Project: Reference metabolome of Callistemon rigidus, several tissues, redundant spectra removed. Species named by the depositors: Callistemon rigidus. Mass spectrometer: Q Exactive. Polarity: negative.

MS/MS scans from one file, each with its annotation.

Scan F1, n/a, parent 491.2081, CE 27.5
strong (>30%): 491.208 [C29H31O7- (precursor)]
medium (5-30%): 136.017 [C7H4O3-•] 137.025 [C7H5O3-] 151.040 [C8H7O3-] 121.030 [C7H5O2-] 299.092 [C17H15O5-] 108.022 [C6H4O2-•] 109.030 [C6H5O2-] 181.087 [C10H13O3-] 323.130 [C20H19O4-]
weak (<5%): 135.045 [C8H7O2-] 339.161 [C21H23O4-] 123.045 [C7H7O2-] 311.128 149.061 [C9H9O2-] 284.070 [C16H12O5-•] 391.118 [C23H19O6-] 324.136 134.037 [C8H6O2-•] 165.055 [C9H9O3-] 473.197 [C29H29O6- (loss of H2O)] 163.040 [C9H7O3-] 87.045 [C4H7O2-] 255.066 [C15H11O4-] 124.016 [C6H4O3-•] 111.045 [C6H7O2-] 123.009 177.092 [C11H13O2-]
Result: Tentative composition C29H31O7-. Confidence 0.63.

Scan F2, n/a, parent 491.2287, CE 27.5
strong (>30%): 223.061 [C11H11O5-] 111.045 [C6H7O2-]
medium (5-30%): 255.088 [C12H15O6-] 195.066 [C10H11O4-] 123.082 [C8H11O-] 225.077 [C11H13O5-] 239.092 [C12H15O5-] 415.212 [C24H31O6- (loss of C2H4O3)] 183.066 [C9H11O4-] 69.992 167.072 [C9H11O3-]
weak (<5%): 224.065 179.071 [C10H11O3-] 185.045 125.025 69.996 181.088
Result: Tentative composition C26H35O9-. Confidence 0.84.

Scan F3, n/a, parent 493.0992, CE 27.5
strong (>30%): 493.099 [C22H21O13- (precursor)] 168.006 [C7H4O5-•] 125.025 [C6H5O3-] 149.996
medium (5-30%): 124.017 [C6H4O3-•] 123.009 137.025 [C7H5O3-] 313.056 [C13H13O9-] 169.014 [C7H5O5-] 179.035 [C9H7O4-]
weak (<5%): 97.030 [C5H5O2-] 151.004 69.035 [C4H5O-] 475.089 [C22H19O12- (loss of H2O)] 83.014 107.050 139.040
Result: Ion C22H21O13-, likely [M-H]- of C22H22O13; structure open. Confidence 0.92.

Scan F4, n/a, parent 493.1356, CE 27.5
strong (>30%): 125.025 [C6H5O3-] 164.048 [C9H8O3-•] 169.014 [C7H5O5-] 61.988 493.136 [C23H25O12- (precursor)] 179.071 [C10H11O3-] 168.007 [C7H4O5-•] 313.057 [C13H13O9-]
medium (5-30%): 149.996 124.017 [C6H4O3-•] 123.009 137.025 [C7H5O3-] 107.014 331.042 107.050 [C7H7O-] 316.022 167.035 [C8H7O4-] 93.035 [C6H5O-] 71.014 [C3H3O2-] 151.004 431.099 [C21H19O10- (loss of C2H6O2)] 59.014 [C2H3O2-] 109.030 [C6H5O2-] 341.088 [C15H17O9-] 101.024 [C4H5O3-] 315.008 165.055 [C9H9O3-] 313.130 [C15H21O7-]
Result: Composition C23H25O12-; not identified further. Confidence 1.00.

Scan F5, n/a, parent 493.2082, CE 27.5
strong (>30%): 331.155 [C19H23O5-]
medium (5-30%): 332.158 122.037
weak (<5%): 195.103 [C11H15O3-]
Result: Ion C25H33O10-, likely [M-H]- of C25H34O10; structure open. Confidence 0.98.

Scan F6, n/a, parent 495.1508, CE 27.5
strong (>30%): 495.152 [C23H27O12- (precursor)] 169.014 [C7H5O5-] 181.087 [C10H13O3-] 125.024 [C6H5O3-]
medium (5-30%): 59.014 [C2H3O2-] 313.057 [C13H13O9-] 272.093 71.014 [C3H3O2-] 123.009 89.024 [C3H5O3-] 151.004 101.025 [C4H5O3-] 107.014 113.025 [C5H5O3-] 109.030 [C6H5O2-] 139.004 111.009 [C5H3O3-] 168.006
weak (<5%): 123.045 [C7H7O2-] 183.067 [C9H11O4-] 153.020 [C7H5O4-] 317.031 [C15H9O8-] 119.035 [C4H7O4-] 122.038 152.012 78.919 167.035 [C8H7O4-] 183.103 [C10H15O3-]
Result: Composition C23H27O12-; not identified further. Confidence 1.00.

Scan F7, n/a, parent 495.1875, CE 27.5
strong (>30%): 167.035 [C8H7O4-] 123.045 [C7H7O2-]
medium (5-30%): 191.035 [C10H7O4-] 495.187 [C24H31O11- (precursor)] 209.046 [C10H9O5-] 81.035 [C5H5O-] 125.025 [C6H5O3-]
weak (<5%): 331.155 168.038
Result: Ion C24H31O11-, likely [M-H]- of C24H32O11; structure open. Confidence 0.99.
Chance of each structure for C24H32O11 [M-H]-: CC(=O)c1c(O)cc(OC2OC(COC(=O)C3=CCC(C(C)(C)O)CC3)C(O)C(O)C2O)cc1O (in silico) (0.16) | other (0.84)

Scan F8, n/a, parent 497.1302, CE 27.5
strong (>30%): 497.131 [C22H25O13- (precursor)] 169.014 [C7H5O5-] 125.025 [C6H5O3-]
medium (5-30%): 313.057 [C13H13O9-] 107.014 183.066 [C9H11O4-] 123.009 168.043 168.006 151.004
weak (<5%): 140.012 169.051 [C8H9O4-] 153.019 [C7H5O4-] 139.004 71.014 [C3H3O2-] 327.073 [C14H15O9-] 183.030 [C8H7O5-] 111.009 124.017 297.062
Result: Ion C22H25O13-, likely [M-H]- of C22H26O13; structure open. Likely class: Organooxygen compounds. Confidence 1.00.
Chance of each structure for C22H26O13 [M-H]-: COc1cc(OC2OC(COC(=O)c3cc(O)c(O)c(O)c3)C(O)C(O)C2O)cc(OC)c1OC (0.45) | other (0.55)

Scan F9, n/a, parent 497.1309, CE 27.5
strong (>30%): 497.131 [C22H25O13- (precursor)] 169.014 [C7H5O5-] 183.066 [C9H11O4-] 125.025 [C6H5O3-] 168.043 [C8H8O4-•] 313.057 [C13H13O9-] 138.032 [C7H6O3-•]
medium (5-30%): 153.056 [C8H9O3-] 123.009 107.014 273.005 151.004 168.007 139.040 [C7H7O3-]
weak (<5%): 139.004 140.012 183.032 191.035 [C10H7O4-] 169.049 71.014 [C3H3O2-] 219.030 [C11H7O5-] 345.121 124.017 137.025 [C7H5O3-] 147.045 153.020 170.020 211.025
Result: Composition C22H25O13-; not identified further. Confidence 1.00.

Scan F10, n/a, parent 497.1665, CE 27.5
strong (>30%): 497.166 [C23H29O12- (precursor)] 152.012 [C7H4O4-•] 108.022 [C6H4O2-•] 109.030 [C6H5O2-]
medium (5-30%): 153.020 [C7H5O4-] 155.108 [C9H15O2-] 125.025 [C6H5O3-] 169.014 [C7H5O5-] 421.097 168.007 [C7H4O5-•] 453.176 [C22H29O10- (loss of CO2)]
weak (<5%): 199.098 [C10H15O4-] 137.098 [C9H13O-] 123.009 345.090 85.030 [C4H5O2-] 137.025 [C7H5O3-] 59.014 [C2H3O2-] 87.045 [C4H7O2-] 271.045 123.045 [C7H7O2-] 139.004 149.995 107.014 124.017 211.025 [C9H7O6-] 93.035 283.119
Result: Ion C23H29O12-, likely [M-H]- of C23H30O12; structure open. Confidence 0.97.

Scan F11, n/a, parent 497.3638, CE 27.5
strong (>30%): 497.361 [C32H49O4- (precursor)]
medium (5-30%): 453.337 [C30H45O3- (loss of C2H4O)]
weak (<5%): 59.014 [C2H3O2-] 437.342 [C30H45O2- (loss of C2H4O2)] 407.334 455.353 [C30H47O3- (loss of C2H2O)] 57.034 [C3H5O-] 83.051 [C5H7O-] 202.861 251.105 355.373 451.325 91.051 99.888 359.753
Result: Composition C32H49O4-; not identified further. Confidence 0.99.

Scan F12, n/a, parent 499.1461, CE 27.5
strong (>30%): 499.146 [C22H27O13- (precursor)] 191.056 [C7H11O6-] 93.035 [C6H5O-] 119.050 [C8H7O-]
medium (5-30%): 163.040 [C9H7O3-] 173.046 [C7H9O5-] 87.009 [C3H3O3-] 337.094 [C16H17O8-] 111.045 [C6H7O2-] 67.019 [C4H3O-] 85.030 [C4H5O2-]
weak (<5%): 71.014 [C3H3O2-] 69.035 [C4H5O-] 192.060 60.993 379.104
Result: Ion C22H27O13-, likely [M-H]- of C22H28O13; structure open. Confidence 1.00.

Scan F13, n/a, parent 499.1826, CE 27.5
strong (>30%): 193.087 [C11H13O3-] 57.035 [C3H5O-] 178.064 [C10H10O3-•] 163.040 [C9H7O3-] 99.045 [C5H7O2-]
medium (5-30%): 125.025 [C6H5O3-] 101.024 [C4H5O3-] 135.045 [C8H7O2-]
weak (<5%): 194.091
Result: Ion C23H31O12-, likely [M-H]- of C23H32O12; structure open. Confidence 0.99.
Chance of each structure for C23H32O12 [M-H]-: C=CCc1cc(OC)c(OC2OC(COC(=O)CC(C)(O)CC(=O)O)C(O)C(O)C2O)c(OC)c1 (in silico) (0.14) | other (0.86)

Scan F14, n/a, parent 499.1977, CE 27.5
strong (>30%): 499.198 [C27H31O9- (precursor)] 183.066 [C9H11O4-]
medium (5-30%): 111.045 [C6H7O2-] 411.145 [C23H23O7- (loss of C4H8O2)] 85.030 [C4H5O2-] 209.082 [C11H13O4-] 95.050 [C6H7O-] 181.087 [C10H13O3-] 263.128 [C15H19O4-] 233.083 [C13H13O4-] 387.145 [C21H23O7-] 113.061 [C6H9O2-] 223.098 [C12H15O4-] 315.125 [C18H19O5-]
weak (<5%): 155.071 [C8H11O3-] 275.129 [C16H19O4-] 481.185 113.025 [C5H5O3-] 484.175 248.069 343.155 [C20H23O5-] 165.092 [C10H13O2-] 207.066 [C11H11O4-] 456.142 289.109 [C16H17O5-] 413.124 [C22H21O8- (loss of C5H10O)] 59.014 289.145
Result: Ion C27H31O9-, likely [M-H]- of C27H32O9; structure open. Confidence 0.99.

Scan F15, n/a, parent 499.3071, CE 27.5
strong (>30%): 499.309 [C30H43O6- (precursor)] 425.306 [C28H41O3- (loss of C2H2O3)] 469.296 [C29H41O5- (loss of CH2O)]
medium (5-30%): 395.296 [C27H39O2-] 426.310 455.032 121.030 [C7H5O2-] 297.221 327.233 [C22H31O2-] 455.318 [C29H43O4- (loss of CO2)]
weak (<5%): 470.303 97.066 439.288 71.050 311.203
Result: Composition C30H43O6-; not identified further. Confidence 1.00.

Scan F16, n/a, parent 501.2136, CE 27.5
strong (>30%): 265.072 [C13H13O6-] 501.213 [C27H33O9- (precursor)] 111.045 [C6H7O2-] 181.087 [C10H13O3-] 301.181 [C19H25O3-] 221.082 [C12H13O4-] 237.077 [C12H13O5-]
medium (5-30%): 195.066 [C10H11O4-] 265.108 [C14H17O5-] 225.077 [C11H13O5-] 183.066 [C9H11O4-] 109.030 [C6H5O2-] 209.082 [C11H13O4-] 193.087 [C11H13O3-] 286.158 [C18H22O3-•] 177.092 [C11H13O2-] 457.223 [C26H33O7- (loss of CO2)] 113.024 [C5H5O3-] 271.134 [C17H19O3-] 210.053 345.171 [C20H25O5-] 87.045 [C4H7O2-] 95.050 [C6H7O-] 239.092 [C12H15O5-] 85.030 [C4H5O2-] 197.082 [C10H13O4-] 149.097 [C10H13O-] 207.066 [C11H11O4-]
Result: Ion C27H33O9-, likely [M-H]- of C27H34O9; structure open. Confidence 0.96.

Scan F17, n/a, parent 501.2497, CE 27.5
strong (>30%): 265.108 [C14H17O5-]
medium (5-30%): 181.087 [C10H13O3-] 501.250 [C28H37O8- (precursor)] 210.053 [C10H10O5-•] 222.053 319.155 [C18H23O5-] 165.056 [C9H9O3-] 194.058
weak (<5%): 193.051 [C10H9O4-] 266.111 152.012 113.097 68.990 237.114 195.066
Result: Formula only (level 4): C28H38O8, [M-H]-.

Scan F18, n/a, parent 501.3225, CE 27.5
strong (>30%): 501.324 [C30H45O6- (precursor)] 239.093 [C12H15O5-]
medium (5-30%): 221.082 [C12H13O4-] 483.313 [C30H43O5- (loss of H2O)] 407.296 [C28H39O2- (loss of C2H6O4)] 409.312 [C28H41O2- (loss of C2H4O4)] 439.325
weak (<5%): 457.339 59.014 [C2H3O2-] 471.313 [C29H43O5- (loss of CH2O)] 240.097 58.006 73.030 [C3H5O2-] 183.067 [C9H11O4-] 179.072 [C10H11O3-] 85.066 [C5H9O-] 405.282 97.066 [C6H9O-] 375.269 [C27H35O-] 57.035 [C3H5O-] 127.041 [C6H7O3-] 385.240 [C24H33O4-] 197.083 437.309 111.046 85.030 193.088
Result: Composition C30H45O6-; not identified further. Confidence 0.99.

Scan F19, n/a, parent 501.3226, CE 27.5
strong (>30%): 501.323 [C30H45O6- (precursor)]
weak (<5%): 439.323 [C29H43O3- (loss of CH2O3)] 73.029 [C3H5O2-] 457.331 [C29H45O4- (loss of CO2)] 83.050 [C5H7O-] 111.045 [C6H7O2-] 437.308 [C29H41O3- (loss of CH2O2 + H2O)] 59.014 [C2H3O2-] 71.014 [C3H3O2-] 173.082 [C8H13O4-] 270.988 298.985 389.285 [C28H37O-] 391.302 [C28H39O-] 455.313
Result: Composition C30H45O6-; not identified further. Confidence 1.00.

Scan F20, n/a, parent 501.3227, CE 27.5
strong (>30%): 501.323 [C30H45O6- (precursor)]
medium (5-30%): 439.322 [C29H43O3- (loss of CH2O3)] 423.291 [C28H39O3- (loss of C2H6O3)] 457.333 [C29H45O4- (loss of CO2)]
weak (<5%): 483.314 395.332 [C28H43O-] 440.325 125.097 [C8H13O-] 424.295 379.299 59.014 [C2H3O2-] 413.345 421.315 209.081 455.314 407.260 458.336
Result: Composition C30H45O6-; not identified further. Confidence 1.00.

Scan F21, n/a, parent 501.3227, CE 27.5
strong (>30%): 501.323 [C30H45O6- (precursor)]
medium (5-30%): 453.301 [C29H41O4- (loss of CH4O2)] 471.312 [C29H43O5- (loss of CH2O)] 483.313 [C30H43O5- (loss of H2O)]
weak (<5%): 439.324 454.306 457.338 125.097 [C8H13O-] 472.315 187.097 [C9H15O4-] 409.312
Result: Composition C30H45O6-; not identified further. Confidence 1.00.

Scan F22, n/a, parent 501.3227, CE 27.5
strong (>30%): 501.323 [C30H45O6- (precursor)]
medium (5-30%): 439.322 [C29H43O3- (loss of CH2O3)] 457.333 [C29H45O4- (loss of CO2)] 423.291 [C28H39O3- (loss of C2H6O3)] 125.097 [C8H13O-] 187.097 [C9H15O4-] 209.082 [C11H13O4-]
weak (<5%): 69.070 [C5H9-] 239.092 [C12H15O5-] 483.311 [C30H43O5- (loss of H2O)] 331.250 [C18H35O5-] 197.082 [C10H13O4-] 440.325 97.066 [C6H9O-] 455.315 123.081 [C8H11O-] 469.332 165.092 [C10H13O2-] 458.335 59.014 [C2H3O2-] 111.045 [C6H7O2-] 483.203 57.034 [C3H5O-] 225.076 [C11H13O5-] 313.238 [C18H33O4-] 413.342 [C28H45O2- (loss of C2O4)] 85.029 [C4H5O2-] 377.285 [C27H37O-]
Result: Composition C30H45O6-; not identified further. Confidence 0.99.
